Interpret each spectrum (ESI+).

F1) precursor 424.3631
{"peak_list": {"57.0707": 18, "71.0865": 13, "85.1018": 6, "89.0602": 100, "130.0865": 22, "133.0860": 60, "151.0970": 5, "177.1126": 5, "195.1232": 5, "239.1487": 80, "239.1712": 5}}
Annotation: Composition C22H50NO6+; not identified further. Energy setting: 27.5.
Fragment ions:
- m/z 57.0707 C4H9+
- m/z 71.0865 C5H11+
- m/z 85.1018 C6H13+
- m/z 151.0970 C6H15O4+
- m/z 195.1232 C8H19O5+
- m/z 239.1487 C10H23O6+ (loss of C12H27N)

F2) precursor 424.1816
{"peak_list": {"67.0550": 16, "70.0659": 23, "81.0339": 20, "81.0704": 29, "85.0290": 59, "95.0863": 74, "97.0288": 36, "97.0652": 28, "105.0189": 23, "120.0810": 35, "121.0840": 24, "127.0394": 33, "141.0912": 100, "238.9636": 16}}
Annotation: Composition C17H30NO11+; not identified further. Energy setting: 27.5.
Fragment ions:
- m/z 67.0550 C5H7+
- m/z 81.0339 C5H5O+
- m/z 81.0704 C6H9+
- m/z 85.0290 C4H5O2+
- m/z 95.0863 C7H11+
- m/z 97.0288 C5H5O2+
- m/z 97.0652 C6H9O+
- m/z 105.0189 C3H5O4+
- m/z 127.0394 C6H7O3+
- m/z 141.0912 C8H13O2+

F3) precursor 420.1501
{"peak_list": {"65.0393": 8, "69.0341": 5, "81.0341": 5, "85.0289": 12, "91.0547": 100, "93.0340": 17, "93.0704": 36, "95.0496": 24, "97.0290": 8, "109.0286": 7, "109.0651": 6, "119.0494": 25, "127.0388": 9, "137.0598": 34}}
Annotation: Ion C17H26NO11+, likely [M+NH4]+ of C17H22O11; structure open. Energy setting: 27.5.
Fragment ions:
- m/z 65.0393 C5H5+
- m/z 69.0341 C4H5O+
- m/z 81.0341 C5H5O+
- m/z 85.0289 C4H5O2+
- m/z 91.0547 C7H7+
- m/z 93.0340 C6H5O+
- m/z 93.0704 C7H9+
- m/z 95.0496 C6H7O+
- m/z 97.0290 C5H5O2+
- m/z 109.0286 C6H5O2+
- m/z 109.0651 C7H9O+
- m/z 119.0494 C8H7O+
- m/z 127.0388 C6H7O3+
- m/z 137.0598 C8H9O2+

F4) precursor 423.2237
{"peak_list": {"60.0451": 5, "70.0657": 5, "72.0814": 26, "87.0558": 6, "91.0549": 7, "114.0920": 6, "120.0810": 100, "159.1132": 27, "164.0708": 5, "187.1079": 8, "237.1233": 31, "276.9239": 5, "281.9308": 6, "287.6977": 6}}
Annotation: Ion C20H31N4O6+, likely [M+H]+ of C20H30N4O6; structure open. Energy setting: 27.5.
Structure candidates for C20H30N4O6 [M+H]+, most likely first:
- CC(NC(=O)C(Cc1ccccc1)NC(=O)C(NC(=O)C(N)CO)C(C)C)C(=O)O (in silico): 0.16
- something else: 0.84
Fragment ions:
- m/z 60.0451 C2H6NO+
- m/z 70.0657 C4H8N+
- m/z 72.0814 C4H10N+
- m/z 87.0558 C3H7N2O+
- m/z 91.0549 C7H7+
- m/z 114.0920 C6H12NO+
- m/z 120.0810 C8H10N+
- m/z 159.1132 C7H15N2O2+
- m/z 164.0708 C9H10NO2+
- m/z 187.1079 C8H15N2O3+
- m/z 237.1233 C12H17N2O3+ (loss of C8H14N2O3)

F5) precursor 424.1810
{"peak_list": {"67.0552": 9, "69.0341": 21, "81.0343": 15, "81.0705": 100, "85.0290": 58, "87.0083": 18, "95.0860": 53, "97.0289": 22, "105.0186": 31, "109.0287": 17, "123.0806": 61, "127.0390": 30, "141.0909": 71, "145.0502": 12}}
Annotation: Ion C17H30NO11+, likely [M+NH4]+ of C17H26O11; structure open. Energy setting: 27.5.
Fragment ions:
- m/z 67.0552 C5H7+
- m/z 69.0341 C4H5O+
- m/z 81.0343 C5H5O+
- m/z 81.0705 C6H9+
- m/z 85.0290 C4H5O2+
- m/z 87.0083 C3H3O3+
- m/z 95.0860 C7H11+
- m/z 97.0289 C5H5O2+
- m/z 105.0186 C3H5O4+
- m/z 109.0287 C6H5O2+
- m/z 123.0806 C8H11O+
- m/z 127.0390 C6H7O3+
- m/z 141.0909 C8H13O2+
- m/z 145.0502 C6H9O4+

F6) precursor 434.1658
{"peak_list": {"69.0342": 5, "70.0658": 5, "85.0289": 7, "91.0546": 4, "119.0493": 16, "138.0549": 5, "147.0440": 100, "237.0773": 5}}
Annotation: Best ion formula, uncertain: C18H28NO11+. Energy setting: 27.5.
Fragment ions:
- m/z 69.0342 C4H5O+
- m/z 70.0658 C4H8N+
- m/z 85.0289 C4H5O2+
- m/z 91.0546 C7H7+
- m/z 119.0493 C8H7O+
- m/z 138.0549 C7H8NO2+
- m/z 147.0440 C9H7O2+

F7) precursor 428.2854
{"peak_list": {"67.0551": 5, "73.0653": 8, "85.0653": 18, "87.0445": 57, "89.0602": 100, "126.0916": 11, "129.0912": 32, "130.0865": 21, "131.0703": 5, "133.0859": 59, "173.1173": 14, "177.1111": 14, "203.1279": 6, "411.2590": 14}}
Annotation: Composition C19H42NO9+; not identified further. Energy setting: 27.5.
Fragment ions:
- m/z 67.0551 C5H7+
- m/z 73.0653 C4H9O+
- m/z 85.0653 C5H9O+
- m/z 87.0445 C4H7O2+
- m/z 89.0602 C4H9O2+
- m/z 129.0912 C7H13O2+
- m/z 131.0703 C6H11O3+
- m/z 133.0859 C6H13O3+
- m/z 173.1173 C9H17O3+
- m/z 203.1279 C10H19O4+
- m/z 411.2590 C19H39O9+ (loss of NH3)

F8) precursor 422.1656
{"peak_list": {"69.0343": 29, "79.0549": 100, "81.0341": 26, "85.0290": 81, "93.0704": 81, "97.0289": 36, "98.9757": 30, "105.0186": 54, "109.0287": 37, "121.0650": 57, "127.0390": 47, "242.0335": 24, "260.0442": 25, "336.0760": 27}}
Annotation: Ion C17H28NO11+, likely [M+NH4]+ of C17H24O11; structure open. Energy setting: 27.5.
Fragment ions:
- m/z 69.0343 C4H5O+
- m/z 79.0549 C6H7+
- m/z 81.0341 C5H5O+
- m/z 85.0290 C4H5O2+
- m/z 93.0704 C7H9+
- m/z 97.0289 C5H5O2+
- m/z 105.0186 C3H5O4+
- m/z 109.0287 C6H5O2+
- m/z 121.0650 C8H9O+
- m/z 127.0390 C6H7O3+

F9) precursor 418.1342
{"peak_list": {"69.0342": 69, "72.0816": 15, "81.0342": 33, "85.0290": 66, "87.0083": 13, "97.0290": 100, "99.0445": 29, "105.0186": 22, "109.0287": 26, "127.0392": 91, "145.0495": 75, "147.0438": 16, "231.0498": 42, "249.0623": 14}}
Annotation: Ion C17H24NO11+, likely [M+NH4]+ of C17H20O11; structure open. Energy setting: 27.5.
Fragment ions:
- m/z 69.0342 C4H5O+
- m/z 81.0342 C5H5O+
- m/z 85.0290 C4H5O2+
- m/z 87.0083 C3H3O3+
- m/z 97.0290 C5H5O2+
- m/z 99.0445 C5H7O2+
- m/z 105.0186 C3H5O4+
- m/z 109.0287 C6H5O2+
- m/z 127.0392 C6H7O3+
- m/z 145.0495 C6H9O4+
- m/z 147.0438 C9H7O2+
- m/z 231.0498 C9H11O7+ (loss of C8H13NO4)

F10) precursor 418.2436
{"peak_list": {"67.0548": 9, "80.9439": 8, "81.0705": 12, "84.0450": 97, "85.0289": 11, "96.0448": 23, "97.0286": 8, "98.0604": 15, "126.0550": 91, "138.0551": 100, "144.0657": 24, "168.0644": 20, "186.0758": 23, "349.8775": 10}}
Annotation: Composition C20H36NO8+; not identified further. Energy setting: 27.5.
Fragment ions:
- m/z 67.0548 C5H7+
- m/z 81.0705 C6H9+
- m/z 84.0450 C4H6NO+
- m/z 85.0289 C4H5O2+
- m/z 96.0448 C5H6NO+
- m/z 97.0286 C5H5O2+
- m/z 98.0604 C5H8NO+
- m/z 126.0550 C6H8NO2+
- m/z 138.0551 C7H8NO2+
- m/z 144.0657 C6H10NO3+
- m/z 186.0758 C8H12NO4+

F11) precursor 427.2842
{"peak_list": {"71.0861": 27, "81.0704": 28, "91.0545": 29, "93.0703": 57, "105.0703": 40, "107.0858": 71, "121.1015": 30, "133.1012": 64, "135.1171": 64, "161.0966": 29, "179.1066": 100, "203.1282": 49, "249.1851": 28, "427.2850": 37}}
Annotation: Composition C27H39O4+; not identified further. Energy setting: 27.5.
Fragment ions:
- m/z 71.0861 C5H11+
- m/z 81.0704 C6H9+
- m/z 91.0545 C7H7+
- m/z 93.0703 C7H9+
- m/z 105.0703 C8H9+
- m/z 107.0858 C8H11+
- m/z 121.1015 C9H13+
- m/z 133.1012 C10H13+
- m/z 135.1171 C10H15+
- m/z 161.0966 C11H13O+
- m/z 179.1066 C11H15O2+
- m/z 203.1282 C10H19O4+
- m/z 249.1851 C16H25O2+ (loss of C11H14O2)
- m/z 427.2850 C27H39O4+ (precursor)

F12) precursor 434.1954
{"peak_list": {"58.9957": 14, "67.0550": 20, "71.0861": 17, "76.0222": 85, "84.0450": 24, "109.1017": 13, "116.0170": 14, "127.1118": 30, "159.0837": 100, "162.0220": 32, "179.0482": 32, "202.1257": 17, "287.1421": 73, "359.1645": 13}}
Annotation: Ion C18H32N3O7S+, likely [M+H]+ of C18H31N3O7S; structure open. Energy setting: 27.5.
Structure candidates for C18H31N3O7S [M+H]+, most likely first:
- CCCCCC(=O)CCSCC(NC(=O)CCC(N)C(=O)O)C(=O)NCC(=O)O (in silico): 0.21
- something else: 0.79
Fragment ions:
- m/z 58.9957 C2H3S+
- m/z 67.0550 C5H7+
- m/z 71.0861 C5H11+
- m/z 76.0222 C2H6NS+
- m/z 84.0450 C4H6NO+
- m/z 109.1017 C8H13+
- m/z 116.0170 C4H6NOS+
- m/z 127.1118 C8H15O+
- m/z 159.0837 C8H15OS+
- m/z 162.0220 C5H8NO3S+
- m/z 202.1257 C10H20NOS+
- m/z 287.1421 C13H23N2O3S+ (loss of C5H9NO4)
- m/z 359.1645 C16H27N2O5S+ (loss of C2H5NO2)

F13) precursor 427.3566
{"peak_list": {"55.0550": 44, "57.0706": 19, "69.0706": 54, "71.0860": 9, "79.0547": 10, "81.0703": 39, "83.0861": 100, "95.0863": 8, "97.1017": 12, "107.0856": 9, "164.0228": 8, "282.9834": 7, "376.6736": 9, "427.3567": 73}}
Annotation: Ion C29H47O2+, likely [M+H]+ of C29H46O2; structure open. Class: Steroids and steroid derivatives. Energy setting: 27.5.
Structure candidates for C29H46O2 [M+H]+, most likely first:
- 7-Oxostigmasterol, CCC(C=CC(C)C1CCC2C3C(=O)C=C4CC(O)CCC4(C)C3CCC12C)C(C)C: 0.23
- 6-Hydroxystigmasta-4,22-dien-3-one, CCC(C=CC(C)C1CCC2C3CC(O)C4=CC(=O)CCC4(C)C3CCC12C)C(C)C: 0.17
- CCC(C=CC(C)C1CCC2C3CC(=O)C4CC5OC5CC4(C)C3CCC12C)C(C)C: 0.13
- CCC(C=CC(C)C1CCC2C3CC=C4CC(O)CC(=O)C4(C)C3CCC12C)C(C)C: 0.08
- something else: 0.39
Fragment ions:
- m/z 55.0550 C4H7+
- m/z 57.0706 C4H9+
- m/z 69.0706 C5H9+
- m/z 71.0860 C5H11+
- m/z 79.0547 C6H7+
- m/z 81.0703 C6H9+
- m/z 83.0861 C6H11+
- m/z 95.0863 C7H11+
- m/z 97.1017 C7H13+
- m/z 107.0856 C8H11+
- m/z 427.3567 C29H47O2+ (precursor)

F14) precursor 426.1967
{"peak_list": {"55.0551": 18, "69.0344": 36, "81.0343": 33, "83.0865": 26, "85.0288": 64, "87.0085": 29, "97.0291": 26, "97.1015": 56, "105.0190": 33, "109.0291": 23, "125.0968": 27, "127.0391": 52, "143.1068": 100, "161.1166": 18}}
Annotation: Ion C17H32NO11+, likely [M+NH4]+ of C17H28O11; structure open. Energy setting: 27.5.
Fragment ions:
- m/z 55.0551 C4H7+
- m/z 69.0344 C4H5O+
- m/z 81.0343 C5H5O+
- m/z 83.0865 C6H11+
- m/z 85.0288 C4H5O2+
- m/z 87.0085 C3H3O3+
- m/z 97.0291 C5H5O2+
- m/z 97.1015 C7H13+
- m/z 105.0190 C3H5O4+
- m/z 109.0291 C6H5O2+
- m/z 125.0968 C8H13O+
- m/z 127.0391 C6H7O3+
- m/z 143.1068 C8H15O2+
- m/z 161.1166 C8H17O3+

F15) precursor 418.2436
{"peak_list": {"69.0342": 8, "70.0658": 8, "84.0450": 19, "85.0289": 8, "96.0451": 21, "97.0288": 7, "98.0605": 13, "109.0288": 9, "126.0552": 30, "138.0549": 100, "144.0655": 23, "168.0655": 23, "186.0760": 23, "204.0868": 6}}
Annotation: Composition C20H36NO8+; not identified further. Energy setting: 27.5.
Fragment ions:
- m/z 69.0342 C4H5O+
- m/z 70.0658 C4H8N+
- m/z 84.0450 C4H6NO+
- m/z 85.0289 C4H5O2+
- m/z 96.0451 C5H6NO+
- m/z 97.0288 C5H5O2+
- m/z 98.0605 C5H8NO+
- m/z 109.0288 C6H5O2+
- m/z 126.0552 C6H8NO2+
- m/z 138.0549 C7H8NO2+
- m/z 144.0655 C6H10NO3+
- m/z 168.0655 C8H10NO3+
- m/z 186.0760 C8H12NO4+
- m/z 204.0868 C8H14NO5+

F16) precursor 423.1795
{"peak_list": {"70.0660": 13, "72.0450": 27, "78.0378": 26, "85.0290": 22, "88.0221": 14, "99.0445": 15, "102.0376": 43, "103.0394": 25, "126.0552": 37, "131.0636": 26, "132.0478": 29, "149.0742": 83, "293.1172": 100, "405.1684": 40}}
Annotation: Ion C17H31N2O8S+, likely [M+H]+ of C17H30N2O8S; structure open. Energy setting: 27.5.
Structure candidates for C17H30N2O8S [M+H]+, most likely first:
- CC(C)(CO)C(O)C(=O)NCCC(=O)NCCSC(=O)CC(O)CCC(=O)O: 0.11
- CC(O)(CC(=O)O)CC(=O)SCCNC(=O)CCNC(=O)C(O)C(C)(C)CO (in silico): 0.05
- something else: 0.84
Fragment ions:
- m/z 70.0660 C4H8N+
- m/z 72.0450 C3H6NO+
- m/z 78.0378 C2H8NS+
- m/z 85.0290 C4H5O2+
- m/z 88.0221 C3H6NS+
- m/z 99.0445 C5H7O2+
- m/z 102.0376 C4H8NS+
- m/z 103.0394 C4H7O3+
- m/z 126.0552 C6H8NO2+
- m/z 131.0636 C5H11N2S+
- m/z 132.0478 C5H10NOS+
- m/z 149.0742 C5H13N2OS+
- m/z 293.1172 C11H21N2O5S+ (loss of C6H10O3)

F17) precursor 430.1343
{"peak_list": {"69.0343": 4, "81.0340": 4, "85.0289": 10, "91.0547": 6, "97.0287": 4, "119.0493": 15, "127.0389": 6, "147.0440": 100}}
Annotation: Ion C18H24NO11+, likely [M+NH4]+ of C18H20O11; structure open. Class: Organooxygen compounds. Energy setting: 27.5.
Structure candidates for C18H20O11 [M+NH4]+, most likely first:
- O=C(O)C=Cc1ccc(OC2OC(COC(=O)CC(=O)O)C(O)C(O)C2O)cc1 (in silico): 0.19
- something else: 0.81
Fragment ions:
- m/z 69.0343 C4H5O+
- m/z 81.0340 C5H5O+
- m/z 85.0289 C4H5O2+
- m/z 91.0547 C7H7+
- m/z 97.0287 C5H5O2+
- m/z 119.0493 C8H7O+
- m/z 127.0389 C6H7O3+
- m/z 147.0440 C9H7O2+

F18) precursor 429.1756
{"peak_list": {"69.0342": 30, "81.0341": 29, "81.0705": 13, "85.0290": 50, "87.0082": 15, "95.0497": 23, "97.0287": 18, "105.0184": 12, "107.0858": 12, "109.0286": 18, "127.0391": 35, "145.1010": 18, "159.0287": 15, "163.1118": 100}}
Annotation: Ion C20H29O10+, likely [M+H]+ of C20H28O10; structure open. Energy setting: 27.5.
Fragment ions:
- m/z 69.0342 C4H5O+
- m/z 81.0341 C5H5O+
- m/z 81.0705 C6H9+
- m/z 85.0290 C4H5O2+
- m/z 87.0082 C3H3O3+
- m/z 95.0497 C6H7O+
- m/z 97.0287 C5H5O2+
- m/z 105.0184 C3H5O4+
- m/z 107.0858 C8H11+
- m/z 109.0286 C6H5O2+
- m/z 127.0391 C6H7O3+
- m/z 145.1010 C11H13+
- m/z 159.0287 C6H7O5+
- m/z 163.1118 C11H15O+

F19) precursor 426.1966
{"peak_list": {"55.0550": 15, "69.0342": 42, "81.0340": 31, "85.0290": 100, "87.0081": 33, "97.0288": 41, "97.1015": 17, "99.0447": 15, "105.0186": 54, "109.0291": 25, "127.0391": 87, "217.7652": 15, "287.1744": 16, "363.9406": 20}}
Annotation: Ion C17H32NO11+, likely [M+NH4]+ of C17H28O11; structure open. Energy setting: 27.5.
Fragment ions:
- m/z 55.0550 C4H7+
- m/z 69.0342 C4H5O+
- m/z 81.0340 C5H5O+
- m/z 85.0290 C4H5O2+
- m/z 87.0081 C3H3O3+
- m/z 97.0288 C5H5O2+
- m/z 97.1015 C7H13+
- m/z 99.0447 C5H7O2+
- m/z 105.0186 C3H5O4+
- m/z 109.0291 C6H5O2+
- m/z 127.0391 C6H7O3+

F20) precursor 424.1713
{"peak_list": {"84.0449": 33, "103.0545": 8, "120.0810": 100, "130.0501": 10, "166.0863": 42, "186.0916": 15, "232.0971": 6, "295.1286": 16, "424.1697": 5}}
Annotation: Ion C19H26N3O8+, likely [M+H]+ of C19H25N3O8; structure open. Energy setting: 27.5.
Structure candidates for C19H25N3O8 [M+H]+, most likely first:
- NC(CCC(=O)NC(CCC(=O)NC(Cc1ccccc1)C(=O)O)C(=O)O)C(=O)O (in silico): 0.17
- NC(CCC(=O)NC(CCC(=O)O)C(=O)NC(Cc1ccccc1)C(=O)O)C(=O)O (in silico): 0.03
- something else: 0.80
Fragment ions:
- m/z 84.0449 C4H6NO+
- m/z 103.0545 C8H7+
- m/z 120.0810 C8H10N+
- m/z 130.0501 C5H8NO3+
- m/z 166.0863 C9H12NO2+
- m/z 186.0916 C12H12NO+
- m/z 232.0971 C13H14NO3+ (loss of C6H12N2O5)
- m/z 295.1286 C14H19N2O5+ (loss of C5H7NO3)
- m/z 424.1697 C19H26N3O8+ (precursor)

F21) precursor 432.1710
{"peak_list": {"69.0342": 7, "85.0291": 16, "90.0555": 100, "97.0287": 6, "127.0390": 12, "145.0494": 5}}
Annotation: The ion is best explained as C15H30NO13+. Energy setting: 27.5.
Fragment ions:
- m/z 69.0342 C4H5O+
- m/z 85.0291 C4H5O2+
- m/z 97.0287 C5H5O2+
- m/z 127.0390 C6H7O3+
- m/z 145.0494 C6H9O4+

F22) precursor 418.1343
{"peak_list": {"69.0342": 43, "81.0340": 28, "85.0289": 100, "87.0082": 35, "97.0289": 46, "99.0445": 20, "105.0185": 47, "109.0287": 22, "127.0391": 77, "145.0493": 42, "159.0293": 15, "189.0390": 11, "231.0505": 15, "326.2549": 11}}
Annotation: Ion C17H24NO11+, likely [M+NH4]+ of C17H20O11; structure open. Energy setting: 27.5.
Fragment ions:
- m/z 69.0342 C4H5O+
- m/z 81.0340 C5H5O+
- m/z 85.0289 C4H5O2+
- m/z 87.0082 C3H3O3+
- m/z 97.0289 C5H5O2+
- m/z 99.0445 C5H7O2+
- m/z 105.0185 C3H5O4+
- m/z 109.0287 C6H5O2+
- m/z 127.0391 C6H7O3+
- m/z 145.0493 C6H9O4+
- m/z 159.0293 C6H7O5+
- m/z 189.0390 C7H9O6+
- m/z 231.0505 C9H11O7+ (loss of C8H13NO4)

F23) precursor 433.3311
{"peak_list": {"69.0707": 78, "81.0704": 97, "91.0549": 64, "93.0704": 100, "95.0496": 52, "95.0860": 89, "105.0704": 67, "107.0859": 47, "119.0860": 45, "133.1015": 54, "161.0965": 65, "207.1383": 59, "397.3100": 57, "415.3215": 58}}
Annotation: Precursor ion composition C27H45O4+; no structure assigned. Energy setting: 27.5.
Fragment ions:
- m/z 69.0707 C5H9+
- m/z 81.0704 C6H9+
- m/z 91.0549 C7H7+
- m/z 93.0704 C7H9+
- m/z 95.0496 C6H7O+
- m/z 95.0860 C7H11+
- m/z 105.0704 C8H9+
- m/z 107.0859 C8H11+
- m/z 119.0860 C9H11+
- m/z 133.1015 C10H13+
- m/z 161.0965 C11H13O+
- m/z 207.1383 C13H19O2+
- m/z 397.3100 C27H41O2+ (loss of 2 H2O)
- m/z 415.3215 C27H43O3+ (loss of H2O)

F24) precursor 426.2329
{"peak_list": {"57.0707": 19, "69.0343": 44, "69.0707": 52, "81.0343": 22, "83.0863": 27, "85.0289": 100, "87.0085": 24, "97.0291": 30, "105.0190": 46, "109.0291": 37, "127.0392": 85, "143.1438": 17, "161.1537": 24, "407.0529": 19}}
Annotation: Ion C18H36NO10+, likely [M+NH4]+ of C18H32O10; structure open. Energy setting: 27.5.
Fragment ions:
- m/z 57.0707 C4H9+
- m/z 69.0343 C4H5O+
- m/z 69.0707 C5H9+
- m/z 81.0343 C5H5O+
- m/z 83.0863 C6H11+
- m/z 85.0289 C4H5O2+
- m/z 87.0085 C3H3O3+
- m/z 97.0291 C5H5O2+
- m/z 105.0190 C3H5O4+
- m/z 109.0291 C6H5O2+
- m/z 127.0392 C6H7O3+
- m/z 143.1438 C9H19O+
- m/z 161.1537 C9H21O2+

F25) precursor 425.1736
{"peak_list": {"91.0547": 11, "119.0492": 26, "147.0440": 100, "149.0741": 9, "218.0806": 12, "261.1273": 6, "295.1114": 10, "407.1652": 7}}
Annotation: Ion C20H29N2O6S+, likely [M+H]+ of C20H28N2O6S; structure open. Energy setting: 27.5.
Structure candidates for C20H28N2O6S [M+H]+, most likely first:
- CC(C)(CO)C(O)C(=O)NCCC(=O)NCCSC(=O)C=Cc1ccc(O)cc1 (in silico): 0.17
- something else: 0.83
Fragment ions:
- m/z 91.0547 C7H7+
- m/z 119.0492 C8H7O+
- m/z 147.0440 C9H7O2+
- m/z 149.0741 C5H13N2OS+
- m/z 295.1114 C14H19N2O3S+ (loss of C6H10O3)
- m/z 407.1652 C20H27N2O5S+ (loss of H2O)

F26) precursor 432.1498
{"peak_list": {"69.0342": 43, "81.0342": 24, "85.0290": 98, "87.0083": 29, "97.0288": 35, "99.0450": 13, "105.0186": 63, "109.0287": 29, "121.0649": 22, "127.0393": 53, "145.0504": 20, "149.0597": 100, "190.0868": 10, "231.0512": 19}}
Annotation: Composition C18H26NO11+; not identified further. Energy setting: 27.5.
Fragment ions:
- m/z 69.0342 C4H5O+
- m/z 81.0342 C5H5O+
- m/z 85.0290 C4H5O2+
- m/z 87.0083 C3H3O3+
- m/z 97.0288 C5H5O2+
- m/z 99.0450 C5H7O2+
- m/z 105.0186 C3H5O4+
- m/z 109.0287 C6H5O2+
- m/z 121.0649 C8H9O+
- m/z 127.0393 C6H7O3+
- m/z 145.0504 C6H9O4+
- m/z 149.0597 C9H9O2+
- m/z 190.0868 C11H12NO2+
- m/z 231.0512 C9H11O7+

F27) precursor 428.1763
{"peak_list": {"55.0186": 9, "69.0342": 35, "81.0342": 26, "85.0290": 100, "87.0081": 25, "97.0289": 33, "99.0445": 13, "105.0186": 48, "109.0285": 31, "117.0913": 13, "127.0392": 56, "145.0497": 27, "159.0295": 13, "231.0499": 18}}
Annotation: Ion C16H30NO12+, likely [M+NH4]+ of C16H26O12; structure open. Energy setting: 27.5.
Fragment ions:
- m/z 55.0186 C3H3O+
- m/z 69.0342 C4H5O+
- m/z 81.0342 C5H5O+
- m/z 85.0290 C4H5O2+
- m/z 87.0081 C3H3O3+
- m/z 97.0289 C5H5O2+
- m/z 99.0445 C5H7O2+
- m/z 105.0186 C3H5O4+
- m/z 109.0285 C6H5O2+
- m/z 117.0913 C6H13O2+
- m/z 127.0392 C6H7O3+
- m/z 145.0497 C6H9O4+
- m/z 159.0295 C6H7O5+
- m/z 231.0499 C9H11O7+ (loss of C7H19NO5)

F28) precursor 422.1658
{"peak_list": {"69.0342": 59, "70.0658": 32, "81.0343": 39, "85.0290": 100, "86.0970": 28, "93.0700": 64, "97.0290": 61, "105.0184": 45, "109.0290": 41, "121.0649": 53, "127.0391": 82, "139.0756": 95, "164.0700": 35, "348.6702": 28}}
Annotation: Composition C17H28NO11+; not identified further. Energy setting: 27.5.
Fragment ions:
- m/z 69.0342 C4H5O+
- m/z 81.0343 C5H5O+
- m/z 85.0290 C4H5O2+
- m/z 93.0700 C7H9+
- m/z 97.0290 C5H5O2+
- m/z 105.0184 C3H5O4+
- m/z 109.0290 C6H5O2+
- m/z 121.0649 C8H9O+
- m/z 127.0391 C6H7O3+
- m/z 139.0756 C8H11O2+
- m/z 164.0700 C9H10NO2+

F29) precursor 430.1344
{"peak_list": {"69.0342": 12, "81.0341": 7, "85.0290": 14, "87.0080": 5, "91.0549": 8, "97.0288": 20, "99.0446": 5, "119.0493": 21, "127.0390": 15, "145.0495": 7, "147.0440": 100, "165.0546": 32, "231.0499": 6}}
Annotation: Ion C18H24NO11+, likely [M+NH4]+ of C18H20O11; structure open. Energy setting: 27.5.
Structure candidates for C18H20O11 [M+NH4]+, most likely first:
- O=C(O)C=Cc1ccc(OC2OC(COC(=O)CC(=O)O)C(O)C(O)C2O)cc1 (in silico): 0.19
- something else: 0.81
Fragment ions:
- m/z 69.0342 C4H5O+
- m/z 81.0341 C5H5O+
- m/z 85.0290 C4H5O2+
- m/z 87.0080 C3H3O3+
- m/z 91.0549 C7H7+
- m/z 97.0288 C5H5O2+
- m/z 99.0446 C5H7O2+
- m/z 119.0493 C8H7O+
- m/z 127.0390 C6H7O3+
- m/z 145.0495 C6H9O4+
- m/z 147.0440 C9H7O2+
- m/z 165.0546 C9H9O3+
- m/z 231.0499 C9H11O7+ (loss of C9H13NO4)

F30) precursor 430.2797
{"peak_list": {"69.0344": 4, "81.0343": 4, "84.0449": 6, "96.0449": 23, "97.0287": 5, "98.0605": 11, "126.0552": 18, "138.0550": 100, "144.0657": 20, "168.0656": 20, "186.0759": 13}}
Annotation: Composition C22H40NO7+; not identified further. Energy setting: 27.5.
Structure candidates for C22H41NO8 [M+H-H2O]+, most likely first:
- CCCCCCCCCCCC(O)CC(=O)OC1C(O)C(CO)OC(O)C1NC(C)=O: 0.09
- something else: 0.91
Fragment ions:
- m/z 69.0344 C4H5O+
- m/z 81.0343 C5H5O+
- m/z 84.0449 C4H6NO+
- m/z 96.0449 C5H6NO+
- m/z 97.0287 C5H5O2+
- m/z 98.0605 C5H8NO+
- m/z 126.0552 C6H8NO2+
- m/z 138.0550 C7H8NO2+
- m/z 144.0657 C6H10NO3+
- m/z 168.0656 C8H10NO3+
- m/z 186.0759 C8H12NO4+

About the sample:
Organism listed for the study: Physcomitrium patens
Instrument: Q Exactive
Title: Reference metabolome of Physcomitrium patens, several tissues, redundant spectra removed
